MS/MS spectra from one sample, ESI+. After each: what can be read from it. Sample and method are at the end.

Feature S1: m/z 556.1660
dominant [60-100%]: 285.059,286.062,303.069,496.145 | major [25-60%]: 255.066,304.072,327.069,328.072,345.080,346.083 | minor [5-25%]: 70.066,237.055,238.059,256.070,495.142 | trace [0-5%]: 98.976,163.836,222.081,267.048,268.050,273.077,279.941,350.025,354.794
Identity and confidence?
No confident match or formula. RT 6.1 min.

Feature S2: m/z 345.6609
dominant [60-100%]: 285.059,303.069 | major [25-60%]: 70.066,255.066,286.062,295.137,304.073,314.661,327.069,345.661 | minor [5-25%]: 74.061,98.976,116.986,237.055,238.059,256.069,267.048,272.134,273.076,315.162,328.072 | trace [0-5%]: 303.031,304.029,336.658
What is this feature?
No confident match or formula. RT 6.1 min.

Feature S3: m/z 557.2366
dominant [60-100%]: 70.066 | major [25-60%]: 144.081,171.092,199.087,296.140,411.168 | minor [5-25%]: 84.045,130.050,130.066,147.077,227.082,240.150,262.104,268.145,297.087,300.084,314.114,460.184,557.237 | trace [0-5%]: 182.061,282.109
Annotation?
Likely formula C26H32N6O8 ([M+H]+, ion C26H33N6O8+). Likely class: Carboxylic acids and derivatives. RT 6.1 min.
Peaks: 70.066 C4H8N+ | 84.045 C4H6NO+ | 130.050 C5H8NO3+ | 130.066 C9H8N+ | 144.081 C10H10N+ | 147.077 C5H11N2O3+ | 171.092 C11H11N2+ | 182.061 C12H8NO+ | 199.087 C12H11N2O+ | 227.082 C13H11N2O2+ | 240.150 C15H18N3+ | 262.104 C9H16N3O6+ | 268.145 C16H18N3O+ | 282.109 C12H16N3O5+ | 296.140 C17H18N3O2+ | 297.087 C16H13N2O4+ | 300.084 C11H14N3O7+ | 314.114 C16H16N3O4+ | 411.168 C21H23N4O5+ | 460.184 C21H26N5O7+ loss of C5H7NO | 557.237 C26H33N6O8+ precursor
Structure candidates for C26H32N6O8 [M+H]+, most likely first: 0.10 NC(=O)CCC(NC(=O)C(CC(=O)O)NC(=O)C1Cc2c([nH]c3ccccc23)CN1C(=O)C1CCCN1)C(=O)O (in silico) | 0.90 other

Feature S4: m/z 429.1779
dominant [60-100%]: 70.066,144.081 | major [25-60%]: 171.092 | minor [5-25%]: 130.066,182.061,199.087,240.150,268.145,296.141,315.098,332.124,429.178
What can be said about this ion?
Likely formula C21H24N4O6 ([M+H]+, ion C21H25N4O6+). RT 6.1 min.
Peaks: 70.066 C4H8N+ | 130.066 C9H8N+ | 144.081 C10H10N+ | 171.092 C11H11N2+ | 182.061 C12H8NO+ | 199.087 C12H11N2O+ | 240.150 C15H18N3+ | 268.145 C16H18N3O+ | 296.141 C17H18N3O2+ | 315.098 C16H15N2O5+ | 332.124 C16H18N3O5+ loss of C5H7NO | 429.178 C21H25N4O6+ precursor
Structure candidates for C21H24N4O6 [M+H]+, most likely first: 0.22 O=C(O)CC(NC(=O)C1Cc2c([nH]c3ccccc23)CN1C(=O)C1CCCN1)C(=O)O (in silico) | 0.78 other

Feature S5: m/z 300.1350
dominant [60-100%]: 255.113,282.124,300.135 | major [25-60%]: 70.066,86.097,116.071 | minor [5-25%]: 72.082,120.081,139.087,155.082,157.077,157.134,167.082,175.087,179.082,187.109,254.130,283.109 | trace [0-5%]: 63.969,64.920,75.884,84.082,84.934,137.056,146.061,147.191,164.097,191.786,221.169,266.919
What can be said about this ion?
Composition C16H18N3O3+; not identified further. RT 6.2 min.
Peaks: 70.066 C4H8N+ | 72.082 C4H10N+ | 84.082 C5H10N+ | 86.097 C5H12N+ | 116.071 C5H10NO2+ | 120.081 C8H10N+ | 139.087 C7H11N2O+ | 146.061 C9H8NO+ | 155.082 C7H11N2O2+ | 157.077 C10H9N2+ | 167.082 C8H11N2O2+ | 175.087 C10H11N2O+ | 179.082 C9H11N2O2+ | 254.130 C15H16N3O+ loss of CH2O2 | 255.113 C15H15N2O2+ loss of CH3NO | 282.124 C16H16N3O2+ loss of H2O | 283.109 C16H15N2O3+ loss of NH3 | 300.135 C16H18N3O3+ precursor
Structure candidates for C16H17N3O3 [M+H]+, most likely first: 0.19 O=C1C2CC3(O)c4ccccc4NC3N2C(=O)C2CCCN12 | 0.81 other

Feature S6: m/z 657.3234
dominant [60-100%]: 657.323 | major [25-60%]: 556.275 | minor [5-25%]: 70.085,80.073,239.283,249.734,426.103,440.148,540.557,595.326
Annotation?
Composition C30H46N6NaO9+; not identified further. This ion alone may not settle the call. RT 6.2 min.
Peaks: 426.103 C17H17N5NaO7+ | 556.275 C26H39N5NaO7+ | 595.326 C29H44N6NaO6+ loss of CH2O3 | 657.323 C30H46N6NaO9+ precursor

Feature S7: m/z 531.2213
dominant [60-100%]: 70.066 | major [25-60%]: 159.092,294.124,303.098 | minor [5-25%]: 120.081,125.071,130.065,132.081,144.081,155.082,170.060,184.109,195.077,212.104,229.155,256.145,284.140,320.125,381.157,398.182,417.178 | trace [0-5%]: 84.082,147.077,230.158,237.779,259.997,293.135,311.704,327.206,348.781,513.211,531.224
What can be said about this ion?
Likely formula C24H30N6O8 ([M+H]+, ion C24H31N6O8+). Likely class: Polypeptides. RT 6.2 min.
Peaks: 70.066 C4H8N+ | 120.081 C8H10N+ | 125.071 C6H9N2O+ | 130.065 C9H8N+ | 132.081 C9H10N+ | 144.081 C10H10N+ | 155.082 C7H11N2O2+ | 159.092 C10H11N2+ | 170.060 C11H8NO+ | 184.109 C8H14N3O2+ | 195.077 C9H11N2O3+ | 212.104 C9H14N3O3+ | 229.155 C11H21N2O3+ | 256.145 C15H18N3O+ | 284.140 C16H18N3O2+ | 294.124 C17H16N3O2+ | 303.098 C13H13N5O4+• | 320.125 C15H18N3O5+ | 398.182 C19H28NO8+ | 417.178 C20H25N4O6+ | 513.211 C24H29N6O7+ loss of H2O | 531.224 C24H31N6O8+ precursor
Structure candidates for C24H30N6O8 [M+H]+, most likely first: 0.22 NC(=O)CC(N)C(=O)N1CCCC1C(=O)NC(Cc1c[nH]c2ccccc12)C(=O)NC(CC(=O)O)C(=O)O (in silico) | 0.78 other

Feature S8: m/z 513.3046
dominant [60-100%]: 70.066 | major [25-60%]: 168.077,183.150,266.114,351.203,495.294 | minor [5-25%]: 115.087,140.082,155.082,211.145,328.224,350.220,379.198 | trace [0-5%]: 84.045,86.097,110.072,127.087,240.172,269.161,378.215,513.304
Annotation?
Likely formula C23H40N6O7 ([M+H]+, ion C23H41N6O7+). Likely class: Polypeptides. RT 6.2 min.
Peaks: 70.066 C4H8N+ | 86.097 C5H12N+ | 115.087 C5H11N2O+ | 140.082 C6H10N3O+ | 155.082 C7H11N2O2+ | 168.077 C7H10N3O2+ | 183.150 C10H19N2O+ | 211.145 C11H19N2O2+ | 266.114 C12H16N3O4+ | 328.224 C16H30N3O4+ | 351.203 C17H27N4O4+ | 378.215 C18H28N5O4+ | 379.198 C18H27N4O5+ | 495.294 C23H39N6O6+ loss of H2O | 513.304 C23H41N6O7+ precursor

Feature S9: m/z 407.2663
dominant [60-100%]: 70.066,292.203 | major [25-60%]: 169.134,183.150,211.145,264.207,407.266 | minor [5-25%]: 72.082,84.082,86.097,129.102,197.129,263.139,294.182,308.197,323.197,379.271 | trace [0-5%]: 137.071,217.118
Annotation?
Composition C21H35N4O4+; not identified further. RT 6.3 min.
Peaks: 70.066 C4H8N+ | 72.082 C4H10N+ | 84.082 C5H10N+ | 86.097 C5H12N+ | 129.102 C6H13N2O+ | 169.134 C9H17N2O+ | 183.150 C10H19N2O+ | 197.129 C10H17N2O2+ | 211.145 C11H19N2O2+ | 263.139 C14H19N2O3+ | 264.207 C15H26N3O+ | 292.203 C16H26N3O2+ | 294.182 C15H24N3O3+ | 308.197 C16H26N3O3+ loss of C5H9NO | 323.197 C17H27N2O4+ loss of C4H8N2 | 379.271 C20H35N4O3+ loss of CO | 407.266 C21H35N4O4+ precursor

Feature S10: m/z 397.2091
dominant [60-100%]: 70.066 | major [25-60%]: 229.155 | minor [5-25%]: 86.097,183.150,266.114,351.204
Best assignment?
Likely formula C18H28N4O6 ([M+H]+, ion C18H29N4O6+). Likely class: Polypeptides. RT 6.3 min.
Peaks: 70.066 C4H8N+ | 86.097 C5H12N+ | 183.150 C10H19N2O+ | 229.155 C11H21N2O3+ | 266.114 C12H16N3O4+ | 351.204 C17H27N4O4+ loss of CH2O2
Structure candidates for C18H28N4O6 [M+H]+, most likely first: 0.11 CCC(C)C(NC(=O)C1CCCN1C(=O)CNC(=O)C1CCC(=O)N1)C(=O)O (in silico) | 0.03 CC(C)CC(NC(=O)C1CCCN1C(=O)CNC(=O)C1CCC(=O)N1)C(=O)O (in silico) | 0.86 other

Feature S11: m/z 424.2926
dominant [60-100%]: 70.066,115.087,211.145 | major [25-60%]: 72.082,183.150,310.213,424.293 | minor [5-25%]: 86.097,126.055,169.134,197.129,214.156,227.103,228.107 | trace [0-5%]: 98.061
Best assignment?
Likely formula C21H37N5O4 ([M+H]+, ion C21H38N5O4+). Likely class: Polypeptides. RT 6.4 min.
Peaks: 70.066 C4H8N+ | 72.082 C4H10N+ | 86.097 C5H12N+ | 98.061 C5H8NO+ | 115.087 C5H11N2O+ | 126.055 C6H8NO2+ | 169.134 C9H17N2O+ | 183.150 C10H19N2O+ | 197.129 C10H17N2O2+ | 211.145 C11H19N2O2+ | 214.156 C10H20N3O2+ | 227.103 C10H15N2O4+ | 310.213 C16H28N3O3+ | 424.293 C21H38N5O4+ precursor

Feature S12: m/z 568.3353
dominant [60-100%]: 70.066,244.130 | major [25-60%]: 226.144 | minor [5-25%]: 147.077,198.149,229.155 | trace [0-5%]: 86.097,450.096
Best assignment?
Unknown. RT 6.4 min.

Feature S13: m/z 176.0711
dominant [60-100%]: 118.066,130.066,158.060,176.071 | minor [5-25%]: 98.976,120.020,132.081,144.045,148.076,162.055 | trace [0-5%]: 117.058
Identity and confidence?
Likely formula C10H9NO2 ([M+H]+, ion C10H10NO2+). RT 6.4 min.
Peaks: 118.066 C8H8N+ loss of C2H2O2 | 130.066 C9H8N+ loss of CH2O2 | 132.081 C9H10N+ loss of CO2 | 144.045 C9H6NO+ loss of CH4O | 148.076 C9H10NO+ loss of CO | 158.060 C10H8NO+ loss of H2O | 162.055 C9H8NO2+ loss of CH2 | 176.071 C10H10NO2+ precursor

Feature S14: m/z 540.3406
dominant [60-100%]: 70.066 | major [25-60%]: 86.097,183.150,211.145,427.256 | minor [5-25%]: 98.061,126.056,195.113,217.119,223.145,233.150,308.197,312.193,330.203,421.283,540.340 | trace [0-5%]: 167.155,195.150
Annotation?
Likely formula C26H45N5O7 ([M+H]+, ion C26H46N5O7+). RT 6.6 min.
Peaks: 70.066 C4H8N+ | 86.097 C5H12N+ | 98.061 C5H8NO+ | 126.056 C6H8NO2+ | 183.150 C10H19N2O+ | 195.113 C10H15N2O2+ | 195.150 C11H19N2O+ | 211.145 C11H19N2O2+ | 217.119 C9H17N2O4+ | 223.145 C12H19N2O2+ | 233.150 C10H21N2O4+ | 308.197 C16H26N3O3+ | 312.193 C15H26N3O4+ | 330.203 C15H28N3O5+ | 421.283 C22H37N4O4+ | 427.256 C20H35N4O6+ | 540.340 C26H46N5O7+ precursor
Structure candidates for C26H45N5O7 [M+H]+, most likely first: 0.08 CCC(C)C(N)C(=O)N1CCCC1C(=O)N1CCCC1C(=O)NC(CC(C)C)C(=O)NC(C(=O)O)C(C)O | 0.05 CCC(C)C(N)C(=O)N1CCCC1C(=O)N1CCCC1C(=O)NC(C(=O)NC(C(=O)O)C(C)O)C(C)CC (in silico) | 0.87 other

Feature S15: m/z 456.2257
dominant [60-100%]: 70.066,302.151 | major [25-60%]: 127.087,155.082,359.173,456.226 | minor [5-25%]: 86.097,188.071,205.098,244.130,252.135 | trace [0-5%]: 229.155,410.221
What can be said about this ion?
Likely formula C23H29N5O5 ([M+H]+, ion C23H30N5O5+). Likely class: Polypeptides. RT 6.6 min.
Peaks: 70.066 C4H8N+ | 86.097 C5H12N+ | 127.087 C6H11N2O+ | 155.082 C7H11N2O2+ | 188.071 C11H10NO2+ | 205.098 C11H13N2O2+ | 244.130 C10H18N3O4+ | 252.135 C12H18N3O3+ | 302.151 C16H20N3O3+ | 359.173 C18H23N4O4+ loss of C5H7NO | 456.226 C23H30N5O5+ precursor
Structure candidates for C23H29N5O5 [M+H]+, most likely first: 0.13 O=C(O)C(Cc1c[nH]c2ccccc12)NC(=O)C1CCCN1C(=O)CNC(=O)C1CCCN1 (in silico) | 0.87 other

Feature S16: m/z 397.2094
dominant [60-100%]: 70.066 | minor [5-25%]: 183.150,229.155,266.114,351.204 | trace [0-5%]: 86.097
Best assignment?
Likely formula C18H28N4O6 ([M+H]+, ion C18H29N4O6+). Likely class: Polypeptides. RT 6.7 min.
Peaks: 70.066 C4H8N+ | 183.150 C10H19N2O+ | 229.155 C11H21N2O3+ | 266.114 C12H16N3O4+ | 351.204 C17H27N4O4+ loss of CH2O2
Structure candidates for C18H28N4O6 [M+H]+, most likely first: 0.11 CCC(C)C(NC(=O)C1CCCN1C(=O)CNC(=O)C1CCC(=O)N1)C(=O)O (in silico) | 0.03 CC(C)CC(NC(=O)C1CCCN1C(=O)CNC(=O)C1CCC(=O)N1)C(=O)O (in silico) | 0.86 other

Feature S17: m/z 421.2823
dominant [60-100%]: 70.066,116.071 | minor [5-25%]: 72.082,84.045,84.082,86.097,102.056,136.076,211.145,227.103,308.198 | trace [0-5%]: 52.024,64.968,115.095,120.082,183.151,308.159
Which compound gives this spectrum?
Composition C22H37N4O4+; not identified further. This ion alone may not settle the call. RT 6.7 min.
Peaks: 70.066 C4H8N+ | 72.082 C4H10N+ | 84.045 C4H6NO+ | 84.082 C5H10N+ | 86.097 C5H12N+ | 102.056 C4H8NO2+ | 116.071 C5H10NO2+ | 120.082 C8H10N+ | 136.076 C8H10NO+ | 183.151 C10H19N2O+ | 211.145 C11H19N2O2+ | 227.103 C10H15N2O4+ | 308.198 C16H26N3O3+

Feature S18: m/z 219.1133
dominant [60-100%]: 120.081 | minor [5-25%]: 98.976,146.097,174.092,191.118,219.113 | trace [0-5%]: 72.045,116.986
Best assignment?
Composition C12H15N2O2+; not identified further. Likely class: Carboxylic acids and derivatives. RT 6.7 min.
Peaks: 120.081 C8H10N+ loss of C4H5NO2 | 146.097 C10H12N+ loss of C2H3NO2 | 174.092 C11H12NO+ loss of CH3NO | 191.118 C11H15N2O+ loss of CO | 219.113 C12H15N2O2+ precursor
Structure candidates for C12H14N2O2 [M+H]+, most likely first: 0.46 Cyclo(L-Phe-Ala), CC1NC(=O)C(Cc2ccccc2)NC1=O | 0.54 other

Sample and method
Sample origin: Bacillus amyloliquefaciens
Acquired on: Q Exactive
Preparation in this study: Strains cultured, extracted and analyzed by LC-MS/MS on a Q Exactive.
Strain: GZYCT-4
Data set: Tiny Earth JGI strains Batch 1
Keywords: Tiny Earth, JGI, Antibiotic Discovery
